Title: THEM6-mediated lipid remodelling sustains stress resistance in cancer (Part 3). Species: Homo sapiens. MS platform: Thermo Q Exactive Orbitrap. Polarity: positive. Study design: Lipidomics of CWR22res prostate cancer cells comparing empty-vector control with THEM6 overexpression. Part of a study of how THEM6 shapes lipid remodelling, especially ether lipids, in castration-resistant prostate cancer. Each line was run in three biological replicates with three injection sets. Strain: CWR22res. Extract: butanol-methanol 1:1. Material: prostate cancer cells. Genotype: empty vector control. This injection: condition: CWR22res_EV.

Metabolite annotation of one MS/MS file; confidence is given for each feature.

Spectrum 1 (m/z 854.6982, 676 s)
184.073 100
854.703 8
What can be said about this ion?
Level 3: PC O-42:3 | C50H96NO7P | [M+H]+.
Peak formulas, by exact mass: 854.703 precursor; 184.073 C5H15NO4P+

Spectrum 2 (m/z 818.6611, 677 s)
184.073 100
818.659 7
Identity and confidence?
Level 3: PC 38:0 | C46H92NO8P | [M+H]+.
Peak formulas, by exact mass: 818.659 precursor; 184.073 C5H15NO4P+

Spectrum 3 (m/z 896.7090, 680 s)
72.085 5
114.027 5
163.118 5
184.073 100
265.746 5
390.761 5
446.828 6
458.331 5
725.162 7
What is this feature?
Fragments are those of a phosphatidylcholine. Mass fits PC 44:3, C52H98NO8P, as [M+H]+.
Peak formulas, by exact mass: 184.073 C5H15NO4P+

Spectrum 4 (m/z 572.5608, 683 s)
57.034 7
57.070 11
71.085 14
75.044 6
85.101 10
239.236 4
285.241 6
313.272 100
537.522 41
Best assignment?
Ion formula probably C35H74NO4+.
Peak formulas, by exact mass: 537.522 C35H69O3+ (loss of H2O + NH3); 313.272 C19H37O3+; 285.241 C17H33O3+; 85.101 C6H13+; 75.044 C3H7O2+; 71.085 C5H11+; 57.070 C4H9+; 57.034 C3H5O+

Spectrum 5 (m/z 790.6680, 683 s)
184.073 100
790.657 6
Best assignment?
ether phosphatidylcholine; PC O-37:0; C45H92NO7P; [M+H]+.
Peak formulas, by exact mass: 790.657 precursor; 184.073 C5H15NO4P+

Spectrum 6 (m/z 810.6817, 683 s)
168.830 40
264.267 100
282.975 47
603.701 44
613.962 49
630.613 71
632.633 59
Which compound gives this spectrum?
Fragments are those of a hexosylceramide. Mass fits HexCer 18:1;O2/24:1, C48H91NO8, as [M+H]+. Double-bond positions are not determined.
Peak formulas, by exact mass: 632.633 C42H82NO2+ (loss of C6H10O6); 264.267 C18H34N+

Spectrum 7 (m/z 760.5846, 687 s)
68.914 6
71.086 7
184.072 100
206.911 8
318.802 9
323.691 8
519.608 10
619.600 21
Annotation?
PC 34:1, C42H82NO8P, [M+H]+; phosphatidylcholine by its class-specific fragments.
Peak formulas, by exact mass: 619.600 C41H79O3+ (loss of CH4NO5P); 184.072 C5H15NO4P+; 71.086 C5H11+

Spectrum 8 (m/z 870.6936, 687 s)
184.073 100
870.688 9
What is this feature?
phosphatidylcholine; PC 42:2; C50H96NO8P; [M+H]+.
Peak formulas, by exact mass: 870.688 precursor; 184.073 C5H15NO4P+

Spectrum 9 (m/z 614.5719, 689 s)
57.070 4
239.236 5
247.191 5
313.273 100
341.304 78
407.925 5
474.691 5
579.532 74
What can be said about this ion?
Level 3: DG 16:0_18:0 | C37H72O5 | [M+NH4]+. The spectrum gives chain length, not branching or attachment site.
Peak formulas, by exact mass: 579.532 C37H71O4+ (loss of H2O + NH3); 341.304 C21H41O3+; 313.273 C19H37O3+; 247.191 C13H27O4+; 239.236 C16H31O+

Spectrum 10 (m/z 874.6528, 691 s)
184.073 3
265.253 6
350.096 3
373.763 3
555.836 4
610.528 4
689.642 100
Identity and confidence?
phosphatidylserine; PS 42:1; C48H92NO10P; [M+H]+.
Peak formulas, by exact mass: 689.642 C45H85O4+ (loss of C3H8NO6P); 265.253 C18H33O+

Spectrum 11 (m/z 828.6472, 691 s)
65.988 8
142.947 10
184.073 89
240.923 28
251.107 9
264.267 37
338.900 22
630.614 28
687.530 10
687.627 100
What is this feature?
Composition C47H91NO8P+; not identified further. Likely class: Glycerophospholipids. Estimated probability 0.98.
Peak formulas, by exact mass: 687.627 C45H83O4+ (loss of C2H8NO4P); 687.530 C39H76O7P+ (loss of C8H15NO); 630.614 C42H80NO2+ (loss of C5H11O6P); 264.267 C18H34N+; 184.073 C5H15NO4P+

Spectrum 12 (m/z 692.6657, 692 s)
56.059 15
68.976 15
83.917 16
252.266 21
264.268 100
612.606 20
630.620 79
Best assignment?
Unknown.

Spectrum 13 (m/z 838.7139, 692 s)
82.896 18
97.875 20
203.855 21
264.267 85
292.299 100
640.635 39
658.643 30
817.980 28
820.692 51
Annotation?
[M+H]+ of HexCer 44:2;O2, C50H95NO8 (rule-based lipid annotation).
Peak formulas, by exact mass: 640.635 C44H82NO+ (loss of C6H14O7); 292.299 C20H38N+; 264.267 C18H34N+

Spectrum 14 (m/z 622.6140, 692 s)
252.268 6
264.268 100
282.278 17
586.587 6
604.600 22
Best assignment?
Fragments are those of a ceramide. Mass fits Cer 18:1;O2/22:0, C40H79NO3, as [M+H]+.
Peak formulas, by exact mass: 604.600 C40H78NO2+ (loss of H2O); 282.278 C18H36NO+; 264.268 C18H34N+; 252.268 C17H34N+

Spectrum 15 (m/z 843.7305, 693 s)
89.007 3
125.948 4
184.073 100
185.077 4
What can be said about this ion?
Lipid: SM 44:1;O2 (C49H99N2O6P, [M+H]+).
Peak formulas, by exact mass: 184.073 C5H15NO4P+

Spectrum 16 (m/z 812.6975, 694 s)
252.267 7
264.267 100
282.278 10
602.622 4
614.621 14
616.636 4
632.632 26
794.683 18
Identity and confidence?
Lipid: HexCer 18:1;O2/24:0 (C48H93NO8, [M+H]+).
Peak formulas, by exact mass: 794.683 C48H92NO7+ (loss of H2O); 632.632 C42H82NO2+ (loss of C6H12O6); 614.621 C42H80NO+ (loss of C6H14O7); 282.278 C18H36NO+; 264.267 C18H34N+; 252.267 C17H34N+

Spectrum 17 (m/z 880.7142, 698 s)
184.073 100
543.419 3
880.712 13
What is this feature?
[M+H]+ of PC O-44:4, C52H98NO7P (rule-based lipid annotation). Only the total of carbons and double bonds is known.
Peak formulas, by exact mass: 880.712 precursor; 184.073 C5H15NO4P+

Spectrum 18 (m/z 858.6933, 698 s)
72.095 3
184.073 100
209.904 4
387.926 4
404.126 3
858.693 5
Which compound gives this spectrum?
phosphatidylcholine; PC 41:1; C49H96NO8P; [M+H]+.
Peak formulas, by exact mass: 858.693 precursor; 184.073 C5H15NO4P+

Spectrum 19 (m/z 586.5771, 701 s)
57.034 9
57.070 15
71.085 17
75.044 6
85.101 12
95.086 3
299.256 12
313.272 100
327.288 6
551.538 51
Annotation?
C36H76NO4+; most likely C36H72O4 as [M+NH4]+. No structure assigned. Likely class: Glycerolipids. Estimated probability 0.99.
Peak formulas, by exact mass: 551.538 C36H71O3+ (loss of H2O + NH3); 313.272 C19H37O3+; 299.256 C18H35O3+; 85.101 C6H13+; 75.044 C3H7O2+; 71.085 C5H11+; 57.070 C4H9+; 57.034 C3H5O+

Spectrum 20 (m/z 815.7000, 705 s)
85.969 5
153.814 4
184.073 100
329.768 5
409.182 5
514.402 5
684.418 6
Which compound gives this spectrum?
Lipid: SM 42:1;O2 (C47H95N2O6P, [M+H]+).
Peak formulas, by exact mass: 514.402 C29H57NO4P+; 184.073 C5H15NO4P+

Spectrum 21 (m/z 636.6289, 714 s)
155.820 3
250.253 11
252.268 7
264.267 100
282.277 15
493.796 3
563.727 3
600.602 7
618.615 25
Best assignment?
ceramide; Cer 18:1;O2/23:0; C41H81NO3; [M+H]+. Double-bond positions are not determined.
Peak formulas, by exact mass: 618.615 C41H80NO2+ (loss of H2O); 282.277 C18H36NO+; 264.267 C18H34N+; 252.268 C17H34N+; 250.253 C17H32N+

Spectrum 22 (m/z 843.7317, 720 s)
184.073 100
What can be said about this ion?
Level 3: SM 44:1;O2 | C49H99N2O6P | [M+H]+. Sum composition; the individual chains are not resolved.
Peak formulas, by exact mass: 184.073 C5H15NO4P+

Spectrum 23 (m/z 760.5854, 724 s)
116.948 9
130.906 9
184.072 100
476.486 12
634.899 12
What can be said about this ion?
Fragments are those of a phosphatidylcholine. Mass fits PC 34:1, C42H82NO8P, as [M+H]+.
Peak formulas, by exact mass: 184.072 C5H15NO4P+

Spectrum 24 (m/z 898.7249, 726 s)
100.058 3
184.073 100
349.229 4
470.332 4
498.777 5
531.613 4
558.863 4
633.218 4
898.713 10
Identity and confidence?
Lipid: PC 44:2 (C52H100NO8P, [M+H]+).
Peak formulas, by exact mass: 898.713 precursor; 184.073 C5H15NO4P+

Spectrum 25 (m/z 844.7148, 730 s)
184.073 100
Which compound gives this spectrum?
[M+H]+ of PC O-41:1, C49H98NO7P (rule-based lipid annotation). Sum composition; the individual chains are not resolved.
Peak formulas, by exact mass: 184.073 C5H15NO4P+

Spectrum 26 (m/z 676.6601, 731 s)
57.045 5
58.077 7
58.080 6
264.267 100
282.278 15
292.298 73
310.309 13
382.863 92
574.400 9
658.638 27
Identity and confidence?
[M+H]+ of Cer 44:2;O2, C44H85NO3 (rule-based lipid annotation).
Peak formulas, by exact mass: 310.309 C20H40NO+; 292.298 C20H38N+; 282.278 C18H36NO+; 264.267 C18H34N+

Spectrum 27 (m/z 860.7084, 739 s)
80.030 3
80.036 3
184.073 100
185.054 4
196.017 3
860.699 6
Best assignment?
Level 3: PC 41:0 | C49H98NO8P | [M+H]+.
Peak formulas, by exact mass: 860.699 precursor; 184.073 C5H15NO4P+

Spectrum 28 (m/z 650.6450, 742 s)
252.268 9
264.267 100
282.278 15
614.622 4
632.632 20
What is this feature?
[M+H]+ of Cer 18:1;O2/24:0, C42H83NO3 (rule-based lipid annotation).
Peak formulas, by exact mass: 632.632 C42H82NO2+ (loss of H2O); 282.278 C18H36NO+; 264.267 C18H34N+; 252.268 C17H34N+

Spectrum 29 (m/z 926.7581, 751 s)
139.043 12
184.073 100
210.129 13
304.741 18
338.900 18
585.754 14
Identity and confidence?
[M+H]+ of PC 46:2, C54H104NO8P (rule-based lipid annotation).
Peak formulas, by exact mass: 184.073 C5H15NO4P+
